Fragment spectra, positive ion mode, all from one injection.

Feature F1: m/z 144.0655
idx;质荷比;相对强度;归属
1;84.0440;77;C4H6NO+ (C2H4O2 lost)
2;85.0279;1000;C4H5O2+ (C2H5NO lost)
3;98.0595;102;C5H8NO+ (CH2O2 lost)
4;102.0549;21;
5;126.0545;52;C6H8NO2+ (H2O lost)
6;144.0651;116;C6H10NO3+ precursor
Call: Ion formula C6H10NO3+; adduct and structure open. Retention 105 s.

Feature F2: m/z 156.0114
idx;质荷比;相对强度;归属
1;80.0491;399;C5H6N+ (CO2S lost)
2;82.9784;25;
3;83.0598;41;
4;92.0490;1000;C6H6N+ (O2S lost)
5;93.0446;25;
6;108.0439;841;C6H6NO+ (OS lost)
7;110.0596;257;
8;110.0708;96;
Call: Ion formula C6H6NO2S+; adduct and structure open. Retention 137 s.

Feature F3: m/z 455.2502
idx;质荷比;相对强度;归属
1;86.0592;57;C4H8NO+
2;86.0963;100;C5H12N+
3;98.0602;48;C5H8NO+
4;126.0542;61;C6H8NO2+
5;132.0650;151;C5H10NO3+
6;183.1490;345;C10H19N2O+
7;211.1075;53;C10H15N2O3+
8;211.1435;135;C11H19N2O2+
9;245.1132;1000;C10H17N2O5+
10;342.1658;267;
Call: Likely formula C21H34N4O7 ([M+H]+, ion C21H35N4O7+). Retention 168 s.
Ranked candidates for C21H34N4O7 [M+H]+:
CC(C)CC(N)C(=O)N1CCCC1C(=O)N1CCCC1C(=O)NC(CCC(=O)O)C(=O)O (in silico), p=0.09
CCC(C)C(N)C(=O)N1CCCC1C(=O)N1CCCC1C(=O)NC(CCC(=O)O)C(=O)O (in silico), p=0.09
none of these, p=0.82

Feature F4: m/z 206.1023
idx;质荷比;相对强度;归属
1;89.0594;79;C4H9O2+ (C4H7NO3 lost)
2;90.0545;607;C3H8NO2+ (C5H8O3 lost)
3;98.0232;224;C4H4NO2+ (C4H12O3 lost)
4;99.0436;214;C5H7O2+ (C3H9NO3 lost)
5;110.0596;176;C6H8NO+ (C2H8O4 lost)
6;116.0338;110;C4H6NO3+ (C4H10O2 lost)
7;116.0703;53;C5H10NO2+ (C3H6O3 lost)
8;128.0701;1000;C6H10NO2+ (C2H6O3 lost)
9;132.0437;77;
10;146.0808;51;C6H12NO3+ (C2H4O2 lost)
11;162.0542;44;
12;170.0807;101;C8H12NO3+ (2 H2O lost)
13;178.0496;182;
14;188.0914;84;C8H14NO4+ (H2O lost)
Call: Likely formula C8H15NO5 ([M+H]+, ion C8H16NO5+). Retention 169 s.
Ranked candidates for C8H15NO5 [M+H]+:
3-[(2,3-dihydroxy-3-methylbutanoyl)amino]propanoic acid, CC(C)(O)C(O)C(=O)NCCC(=O)O, p=0.39
3-[(2,4-dihydroxy-3-methylbutanoyl)amino]propanoic acid, CC(CO)C(O)C(=O)NCCC(=O)O, p=0.09
none of these, p=0.52

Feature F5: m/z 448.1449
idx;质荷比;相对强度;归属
1;81.0331;39;
2;85.0279;87;C4H5O2+
3;97.0282;40;C5H5O2+
4;99.0434;48;C5H7O2+
5;106.0282;241;C6H4NO+
6;109.0276;45;C6H5O2+
7;124.0389;887;C6H6NO2+
8;127.0385;202;C6H7O3+
9;208.0600;40;C10H10NO4+
10;250.0711;194;C12H12NO5+ (C6H14O7 lost)
11;268.0814;326;C12H14NO6+ (C6H12O6 lost)
12;286.0920;1000;C12H16NO7+ (C6H10O5 lost)
13;431.2365;33;
Call: Likely formula C18H25NO12 ([M+H]+, ion C18H26NO12+). Retention 180 s.
Ranked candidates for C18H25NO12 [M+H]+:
O=C(OCC1OC(OC2(CO)OC(CO)C(O)C2O)C(O)C(O)C1O)c1cccnc1 (in silico), p=0.16
O=C(OCC1OC(OC2OC(CO)C(O)C(O)C2O)C(O)C(O)C1O)c1cccnc1 (in silico), p=0.05
none of these, p=0.79

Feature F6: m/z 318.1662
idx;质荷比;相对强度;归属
1;86.0959;1000;C5H12N+
2;143.1174;60;C7H15N2O+ (C6H9NO5 lost)
3;157.1330;217;C8H17N2O+ (C5H7NO5 lost)
4;185.1649;88;C10H21N2O+ (C3H3NO5 lost)
5;205.1191;22;
6;248.2844;24;
Call: Likely formula C13H23N3O6 ([M+H]+, ion C13H24N3O6+). Likely class: Polypeptides. Retention 195 s.

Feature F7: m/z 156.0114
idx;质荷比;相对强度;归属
1;80.0490;436;C5H6N+ (CO2S lost)
2;92.0490;1000;C6H6N+ (O2S lost)
3;108.0439;857;C6H6NO+ (OS lost)
4;110.0595;311;
Call: Ion formula C6H6NO2S+; adduct and structure open. Retention 200 s.

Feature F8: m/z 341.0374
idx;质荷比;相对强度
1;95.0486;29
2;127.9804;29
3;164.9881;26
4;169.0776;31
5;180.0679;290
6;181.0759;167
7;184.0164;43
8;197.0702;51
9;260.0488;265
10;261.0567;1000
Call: Not annotated. Retention 218 s.

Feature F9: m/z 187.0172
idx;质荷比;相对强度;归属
1;85.0286;57;C4H5O2+ (C2H2N2OS lost)
2;90.9469;43;
3;95.0599;1000;C5H7N2+ (CO3S lost)
4;96.0440;230;C5H6NO+ (CHNO2S lost)
5;106.0282;70;C6H4NO+ (H3NO2S lost)
6;107.0361;132;C6H5NO+•
7;187.0166;74;C6H7N2O3S+ precursor
Call: Ion formula C6H7N2O3S+; adduct and structure open. Retention 225 s.

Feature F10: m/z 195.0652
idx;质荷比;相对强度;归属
1;91.0538;708;C7H7+ (C3H4O4 lost)
2;108.0801;53;
3;108.9127;48;
4;111.0265;52;
5;119.0487;713;C8H7O+ (C2H4O3 lost)
6;136.0753;898;
7;137.0592;1000;C8H9O2+ (C2H2O2 lost)
8;156.9054;48;
Call: Ion formula C10H11O4+; adduct and structure open. Retention 245 s.

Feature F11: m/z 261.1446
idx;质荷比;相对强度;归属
1;84.0440;803;C4H6NO+ (C7H15NO4 lost)
2;86.0960;1000;C5H12N+ (C6H9NO5 lost)
3;102.0543;146;C4H8NO2+ (C7H13NO3 lost)
4;129.0655;52;C5H9N2O2+ (C6H12O3 lost)
5;132.1015;329;C6H14NO2+ (C5H7NO3 lost)
6;197.1285;114;C10H17N2O2+ (CH2O2 + H2O lost)
7;219.1818;55;
Call: Likely formula C11H20N2O5 ([M+H]+, ion C11H21N2O5+). Retention 275 s.
Ranked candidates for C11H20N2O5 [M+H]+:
Glu-Leu, CC(C)CC(NC(=O)C(N)CCC(=O)O)C(=O)O, p=0.50
glutamylisoleucine, CCC(C)C(NC(=O)C(N)CCC(=O)O)C(=O)O, p=0.04
none of these, p=0.46

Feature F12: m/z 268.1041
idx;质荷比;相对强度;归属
1;88.0391;115;C3H6NO2+ (C7H8N4O2 lost)
2;97.9817;42;
3;107.0487;305;C7H7O+ (C3H7N5O3 lost)
4;134.0445;73;C4H8NO4+ (C6H6N4 lost)
5;136.0613;1000;C5H6N5+ (C5H8O4 lost)
Call: Likely formula C10H13N5O4 ([M+H]+, ion C10H14N5O4+). Retention 312 s.
Ranked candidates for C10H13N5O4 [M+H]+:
2-(hydroxymethyl)-5-(2-imino-1H-purin-9-yl)oxolane-3,4-diol, N=c1nc2c(c[nH]1)ncn2C1OC(CO)C(O)C1O, p=0.07
Adenosine, Nc1ncnc2c1ncn2C1OC(CO)C(O)C1O, p=0.05
none of these, p=0.88

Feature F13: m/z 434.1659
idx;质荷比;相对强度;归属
1;99.0437;80;C5H7O2+
2;117.0540;96;C5H9O3+
3;120.0442;156;C7H6NO+
4;122.0597;101;C7H8NO+
5;132.0439;306;C8H6NO+
6;138.0541;84;C7H8NO2+
7;150.0545;537;C8H8NO2+
8;172.0752;63;C11H10NO+
9;200.0705;157;C12H10NO2+
10;218.0809;909;C12H12NO3+
11;236.0920;145;
12;254.1022;391;C12H16NO5+ (C6H12O6 lost)
13;272.1126;1000;C12H18NO6+ (C6H10O5 lost)
14;275.3083;55;
Call: Likely formula C18H27NO11 ([M+H]+, ion C18H28NO11+). Retention 315 s.
Ranked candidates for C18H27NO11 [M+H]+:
O=C(O)c1ccccc1NCC(O)C(OC1OC(CO)C(O)C(O)C1O)C(O)CO (in silico), p=0.11
O=C(O)c1ccccc1NCC(O)C(O)C(O)COC1OC(CO)C(O)C(O)C1O (in silico), p=0.06
O=C(O)c1ccccc1NCC(O)C(O)C(CO)OC1OC(CO)C(O)C(O)C1O (in silico), p=0.03
none of these, p=0.80

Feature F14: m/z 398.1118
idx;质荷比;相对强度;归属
1;85.0280;42;C4H5O2+
2;97.0279;1000;C5H5O2+
3;105.9669;36;
4;115.0383;121;C5H7O3+
5;129.0005;48;C5H5O2S+
6;162.1608;33;
7;173.0259;216;C7H9O3S+
8;201.0212;542;C8H9O4S+ (C6H15NO6 lost)
9;242.0570;35;
Call: Ion formula probably C14H24NO10S+. Retention 319 s.

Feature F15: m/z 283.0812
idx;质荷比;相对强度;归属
1;95.0487;77;C6H7O+ (C7H8O6 lost)
2;116.0078;63;
3;121.0278;1000;C7H5O2+ (C6H10O5 lost)
4;139.0383;90;C7H7O3+ (C6H8O4 lost)
Call: Ion formula C13H15O7+; adduct and structure open. Retention 325 s.

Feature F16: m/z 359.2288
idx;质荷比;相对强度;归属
1;84.0804;53;C5H10N+
2;86.0959;1000;C5H12N+
3;129.1019;51;C6H13N2O+
4;130.0890;51;
5;143.1174;588;C7H15N2O+
6;157.1331;681;C8H17N2O+
7;171.1122;116;C8H15N2O2+ (C8H16N2O3 lost)
8;175.1073;249;C7H15N2O3+ (C9H16N2O2 lost)
9;178.1637;50;
10;184.0733;50;
11;185.1278;432;C9H17N2O2+ (C7H14N2O3 lost)
12;211.1323;48;C12H19O3+ (C4H12N4O2 lost)
13;230.1510;54;
14;322.7107;51;
Call: Likely formula C16H30N4O5 ([M+H]+, ion C16H31N4O5+). Retention 339 s.

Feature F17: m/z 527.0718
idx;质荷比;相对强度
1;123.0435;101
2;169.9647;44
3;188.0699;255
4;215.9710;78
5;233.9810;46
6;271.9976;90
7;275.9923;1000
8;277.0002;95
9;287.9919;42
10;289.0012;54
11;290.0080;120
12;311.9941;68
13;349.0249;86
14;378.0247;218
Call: No confident match or formula. Retention 346 s.

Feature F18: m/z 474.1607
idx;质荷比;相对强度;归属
1;85.0278;188;C4H5O2+
2;127.0387;264;C6H7O3+
3;129.1017;843;
4;150.0545;895;C8H8NO2+
5;162.0547;237;C9H8NO2+
6;174.0545;1000;C10H8NO2+
7;188.0704;186;C11H10NO2+
8;192.0655;199;C10H10NO3+
9;216.0655;277;C12H10NO3+
10;230.0807;186;C13H12NO3+
11;276.0868;324;
12;294.0974;424;
13;312.1077;802;
14;337.2228;167;
Call: Likely formula C20H27NO12 ([M+H]+, ion C20H28NO12+). Retention 349 s.

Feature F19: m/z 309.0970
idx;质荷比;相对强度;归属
1;91.0539;45;C7H7+
2;112.8664;32;
3;119.0484;113;C8H7O+ (C7H10O6 lost)
4;145.0272;38;
5;147.0436;1000;C9H7O2+ (C6H10O5 lost)
6;263.7321;42;
Call: Ion formula C15H17O7+; adduct and structure open. Retention 349 s.

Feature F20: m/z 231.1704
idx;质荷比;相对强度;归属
1;83.1142;49;
2;86.0959;1000;C5H12N+ (C6H11NO3 lost)
3;90.8930;52;
4;115.0536;161;C9H7+ (C2H16N2O3 lost)
5;132.1014;257;C6H14NO2+ (C5H9NO lost)
6;143.0480;81;
7;146.0958;56;C10H12N+ (CH11NO3 lost)
8;171.0441;61;
9;182.9771;53;
10;185.1644;96;C10H21N2O+ (CH2O2 lost)
11;190.9241;57;
Call: Likely formula C11H22N2O3 ([M+H]+, ion C11H23N2O3+). Retention 354 s.
Ranked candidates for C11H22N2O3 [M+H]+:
CCCCNCC(=O)NC(C(=O)O)C(C)C, p=0.30
Leucylvaline, CC(C)CC(N)C(=O)NC(C(=O)O)C(C)C, p=0.12
H-Ile-Val-OH, CCC(C)C(N)C(=O)NC(C(=O)O)C(C)C, p=0.07
Valylleucine, CC(C)CC(NC(=O)C(N)C(C)C)C(=O)O, p=0.04
none of these, p=0.47

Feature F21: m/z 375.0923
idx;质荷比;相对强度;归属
1;85.0280;38;
2;86.0957;31;
3;109.0277;37;
4;115.9132;28;
5;127.0385;1000;C6H7O3+
6;173.1276;34;
7;289.0879;48;
8;331.9633;32;
9;345.8741;26;
10;351.8902;27;
Call: Likely formula C15H18O11 ([M+H]+, ion C15H19O11+). Retention 370 s.
Ranked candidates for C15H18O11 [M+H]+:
Cc1occc(=O)c1OC1OC(COC(=O)CC(=O)O)C(O)C(O)C1O (in silico), p=0.20
none of these, p=0.80

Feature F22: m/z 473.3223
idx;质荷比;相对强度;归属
1;84.0804;1000;C5H10N+
2;127.1225;672;C7H15N2+
3;155.0395;33;
4;266.2114;44;C16H28NO2+
5;293.2588;42;
6;386.2528;115;C20H36NO6+ (C4H9NO lost)
7;455.3113;117;C24H43N2O6+ (H2O lost)
8;456.2975;54;
Call: The ion is best explained as C24H45N2O7+. Retention 370 s.

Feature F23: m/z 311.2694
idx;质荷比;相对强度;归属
1;84.0804;1000;C5H10N+
2;103.0540;114;C8H7+
3;109.8853;61;
4;127.1227;181;C7H15N2+ (C11H20O2 lost)
5;131.0494;128;C9H7O+ (C9H28N2O lost)
6;262.9415;52;
Call: Ion formula C18H35N2O2+; adduct and structure open. Retention 371 s.

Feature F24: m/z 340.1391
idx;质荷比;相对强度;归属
1;118.0647;42;C8H8N+
2;132.0440;123;C8H6NO+
3;132.0805;177;C9H10N+
4;142.0656;24;
5;160.0756;1000;C10H10NO+ (C6H12O6 lost)
6;178.0856;38;
Call: Ion formula C16H22NO7+; adduct and structure open. Retention 380 s.

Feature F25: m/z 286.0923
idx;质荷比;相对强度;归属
1;81.0696;133;C6H9+
2;86.0960;68;C5H12N+ (C7H4O7 lost)
3;88.0388;568;C3H6NO2+ (C9H10O5 lost)
4;97.0638;66;C6H9O+ (C6H7NO6 lost)
5;107.0486;1000;C7H7O+ (C5H9NO6 lost)
6;109.0645;114;C7H9O+ (C5H7NO6 lost)
7;116.0337;275;C4H6NO3+ (C8H10O4 lost)
8;116.0419;65;
9;116.0704;90;C5H10NO2+ (C7H6O5 lost)
10;125.0599;73;C7H9O2+ (C5H7NO5 lost)
11;134.0443;357;C4H8NO4+ (C8H8O3 lost)
12;135.0434;410;C8H7O2+ (C4H9NO5 lost)
13;153.0545;85;C8H9O3+ (C4H7NO4 lost)
14;162.0551;112;C9H8NO2+ (C3H8O5 lost)
Call: Likely formula C12H15NO7 ([M+H]+, ion C12H16NO7+). Retention 387 s.

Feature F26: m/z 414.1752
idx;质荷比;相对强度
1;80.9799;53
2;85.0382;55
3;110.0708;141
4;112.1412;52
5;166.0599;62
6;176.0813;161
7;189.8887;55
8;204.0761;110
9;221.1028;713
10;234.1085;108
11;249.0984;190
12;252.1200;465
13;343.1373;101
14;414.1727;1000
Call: Not annotated. Retention 419 s.

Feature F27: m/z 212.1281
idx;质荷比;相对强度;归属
1;81.0331;274;C5H5O+ (C6H13NO2 lost)
2;81.0696;136;C6H9+ (C5H9NO3 lost)
3;93.0696;100;C7H9+ (C4H9NO3 lost)
4;95.0850;1000;C7H11+ (C4H7NO3 lost)
5;122.0141;59;
6;123.0798;205;C8H11O+ (C3H7NO2 lost)
Call: Ion formula C11H18NO3+; adduct and structure open. Retention 426 s.

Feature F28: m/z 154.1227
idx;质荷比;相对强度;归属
1;83.0487;449;C5H7O+ (C4H9N lost)
2;98.0595;1000;C5H8NO+ (C4H8 lost)
3;112.1116;109;C7H14N+ (C2H2O lost)
4;123.0802;98;C8H11O+ (CH5N lost)
5;136.1112;94;C9H14N+ (H2O lost)
6;154.1222;715;C9H16NO+ precursor
Call: Ion formula C9H16NO+; adduct and structure open. Retention 427 s.

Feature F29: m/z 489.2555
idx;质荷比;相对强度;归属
1;86.0960;613;C5H12N+
2;148.0601;124;C5H10NO4+
3;152.1969;51;
4;200.1834;59;
5;201.1230;1000;C9H17N2O3+
6;229.1173;119;C10H17N2O4+
7;261.1440;151;C11H21N2O5+
Call: Ion formula C21H37N4O9+; adduct and structure open. Likely class: Polypeptides. Retention 444 s.

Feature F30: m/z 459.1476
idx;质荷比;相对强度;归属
1;261.1398;28;
2;315.1048;176;C12H20NaO8+ (C6H8O4 lost)
3;357.1144;65;C14H22NaO9+ (C4H6O3 lost)
4;397.1460;542;C17H26NaO9+ (CH2O3 lost)
5;399.1258;330;C16H24NaO10+ (C2H4O2 lost)
6;441.1344;56;C18H26NaO11+ (H2O lost)
7;453.9185;27;
8;459.1465;1000;C18H28NaO12+ precursor
Call: Likely formula C18H28O12 ([M+Na]+, ion C18H28NaO12+). Retention 452 s.

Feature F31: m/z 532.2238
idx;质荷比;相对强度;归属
1;127.0378;37;
2;127.0748;102;C7H11O2+
3;131.0700;97;C6H11O3+
4;145.0854;1000;C7H13O3+
5;191.0919;50;
6;316.7328;28;
7;349.3108;27;
8;385.9257;34;
9;435.8293;30;
10;506.2125;27;
Call: Likely formula C20H34O15 ([M+NH4]+, ion C20H38NO15+). Retention 453 s.

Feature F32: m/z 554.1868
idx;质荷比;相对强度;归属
1;119.9682;33;
2;149.0586;64;C9H9O2+
3;153.0546;40;
4;155.0705;51;C8H11O3+
5;166.0849;51;C9H12NO2+
6;181.0491;1000;C9H9O4+
7;195.0648;182;C10H11O4+
8;212.0921;81;
9;325.0934;59;
10;393.7911;33;
11;501.5027;35;
Call: Ion formula C25H32NO13+; adduct and structure open. Retention 457 s.

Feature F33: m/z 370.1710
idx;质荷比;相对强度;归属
1;97.0278;21;
2;113.0595;49;C6H9O2+
3;127.0748;206;C7H11O2+
4;131.0697;223;C6H11O3+
5;145.0854;1000;C7H13O3+
Call: Ion formula probably C14H28NO10+. Retention 458 s.

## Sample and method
Sample origin: Sorghum bicolor
Instrument: Orbitrap Fusion
Sample: method: HSS T3 reversed-phase LC, positive ESI, Orbitrap Fusion; strain: accession PI29; material: root
Data set: Sorghum Root Metabolomics
Repository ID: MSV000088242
